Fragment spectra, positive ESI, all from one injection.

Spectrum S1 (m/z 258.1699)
dominant, 20-100%: 81.070 [C6H9+], 104.071 [C4H10NO2+], 123.117 [C9H15+], 151.112 [C10H15O+], 258.171 [C13H24NO4+ precursor]. intermediate, 5-20%: 67.055 [C5H7+], 71.050 [C4H7O+], 79.055 [C6H7+], 81.034 [C5H5O+], 86.060 [C4H8NO+], 87.044 [C4H7O2+], 93.070 [C7H9+], 95.086 [C7H11+], 98.060 [C5H8NO+], 109.101 [C8H13+], 121.101 [C9H13+], 139.112 [C9H15O+], 212.165 [C12H22NO2+ (CH2O2 lost)].
Annotation: Likely formula C13H23NO4 ([M+H]+, ion C13H24NO4+). Estimated probability 0.79. RT = 2.0 min

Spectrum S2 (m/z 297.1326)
dominant, 20-100%: 57.034 [C3H5O+], 67.055 [C5H7+], 91.054 [C7H7+], 93.070 [C7H9+], 107.049 [C7H7O+], 117.070 [C9H9+], 121.029 [C7H5O2+], 131.086 [C10H11+], 135.080 [C9H11O+], 149.096 [C10H13O+], 151.075 [C9H11O2+], 159.081 [C11H11O+], 163.076 [C10H11O2+], 177.091 [C11H13O2+], 187.076 [C12H11O2+], 205.086 [C12H13O3+ (C3H8O3 lost)], 222.149, 297.132 [C15H21O6+ precursor].
Annotation: Likely formula C15H20O6 ([M+H]+, ion C15H21O6+). Estimated probability 0.91. RT = 2.0 min

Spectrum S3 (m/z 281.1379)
dominant, 20-100%: 57.034 [C3H5O+], 67.055 [C5H7+], 79.054 [C6H7+], 81.034 [C5H5O+], 91.054 [C7H7+], 105.070 [C8H9+], 107.049 [C7H7O+], 117.070 [C9H9+], 119.086 [C9H11+], 123.081 [C8H11O+], 133.101 [C10H13+], 143.086 [C11H11+], 147.081 [C10H11O+], 161.096 [C11H13O+], 163.076 [C10H11O2+], 171.081 [C12H11O+], 189.091 [C12H13O2+ (C3H8O3 lost)], 281.137 [C15H21O5+ precursor].
Annotation: Ion formula C15H21O5+; adduct and structure open. Estimated probability 1.00. RT = 2.1 min

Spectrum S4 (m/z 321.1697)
dominant, 20-100%: 57.034 [C3H5O+], 67.055 [C5H7+], 71.050 [C4H7O+], 79.054 [C6H7+], 81.070 [C6H9+], 93.070 [C7H9+], 95.049 [C6H7O+], 95.086 [C7H11+], 97.065 [C6H9O+], 105.070 [C8H9+], 109.065 [C7H9O+], 111.044 [C6H7O2+], 113.060 [C6H9O2+], 123.080 [C8H11O+], 131.086 [C10H11+], 151.076 [C9H11O2+], 303.159 [C18H23O4+ (H2O lost)], 321.170 [C18H25O5+ precursor].
Annotation: Likely formula C18H24O5 ([M+H]+, ion C18H25O5+). Estimated probability 0.75. RT = 2.1 min

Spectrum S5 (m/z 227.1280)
dominant, 20-100%: 55.055 [C4H7+], 57.034 [C3H5O+], 67.055 [C5H7+], 79.054 [C6H7+], 81.070 [C6H9+], 83.049 [C5H7O+], 93.070 [C7H9+], 97.101 [C7H13+], 107.049 [C7H7O+], 107.086 [C8H11+], 125.096 [C8H13O+], 135.081 [C9H11O+ (C3H8O3 lost)], 153.091 [C9H13O2+ (C3H6O2 lost)], 163.112 [C11H15O+ (CH2O2 + H2O lost)], 189.112 [C9H17O4+ (C3H2 lost)], 191.107 [C12H15O2+ (2 H2O lost)], 209.118 [C12H17O3+ (H2O lost)], 227.128 [C12H19O4+ precursor].
Annotation: Ion formula C12H19O4+; adduct and structure open. Estimated probability 1.00. RT = 2.1 min

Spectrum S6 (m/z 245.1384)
dominant, 20-100%: 55.055 [C4H7+], 83.086 [C6H11+], 97.101 [C7H13+], 107.086 [C8H11+], 125.096 [C8H13O+], 189.112 [C9H17O4+ (C3H4O lost)], 227.128 [C12H19O4+ (H2O lost)], 245.138 [C12H21O5+ precursor]. intermediate, 5-20%: 57.034 [C3H5O+], 67.055 [C5H7+], 69.034 [C4H5O+], 79.054 [C6H7+], 81.070 [C6H9+], 93.070 [C7H9+], 135.081 [C9H11O+], 143.107 [C8H15O2+], 153.091 [C9H13O2+ (C3H8O3 lost)], 171.102 [C9H15O3+ (C3H6O2 lost)].
Annotation: Ion formula C12H21O5+; adduct and structure open. Estimated probability 1.00. RT = 2.2 min

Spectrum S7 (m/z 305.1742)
dominant, 20-100%: 67.055 [C5H7+], 69.070 [C5H9+], 79.054 [C6H7+], 81.034 [C5H5O+], 81.070 [C6H9+], 91.054 [C7H7+], 93.070 [C7H9+], 97.065 [C6H9O+], 105.070 [C8H9+], 109.065 [C7H9O+], 117.070 [C9H9+], 131.086 [C10H11+], 133.101 [C10H13+], 143.086 [C11H11+], 145.101 [C11H13+], 161.096 [C11H13O+], 287.165, 305.177 [C18H25O4+ precursor].
Annotation: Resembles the [M+H]+ spectrum of 4-Androsten-11beta-ol-3,17-dione (CC12CC(O)C3C(CCC4=CC(=O)CCC43C)C1CCC2=O, m/z 303.1955); the precursor differs by +O -CH2. 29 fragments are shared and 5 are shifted. So [M+H]+ of C18H24O4. The formula is firmer than the structure. RT = 2.2 min

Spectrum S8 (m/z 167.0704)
dominant, 20-100%: 79.054 [C6H7+ (C3H4O3 lost)], 107.049 [C7H7O+ (C2H4O2 lost)], 135.044 [C8H7O2+ (CH4O lost)], 167.070 [C9H11O3+ precursor]. intermediate, 5-20%: 84.960, 95.049 [C6H7O+ (C3H4O2 lost)], 111.081 [C7H11O+ (C2O2 lost)], 136.047, 139.075 [C8H11O2+ (CO lost)]. minor, 0-5%: 55.018, 67.055, 80.058, 81.070, 97.065, 99.081, 102.970, 108.052, 125.060.
Annotation: Ion formula C9H11O3+; adduct and structure open. Estimated probability 1.00. RT = 2.2 min

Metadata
Source given for the study: environmental samples
MS platform: Q Exactive
Preparation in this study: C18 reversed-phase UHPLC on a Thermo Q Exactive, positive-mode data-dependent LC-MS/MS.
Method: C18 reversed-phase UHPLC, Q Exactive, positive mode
Dataset: EMP 500 Metabolomics
Keywords: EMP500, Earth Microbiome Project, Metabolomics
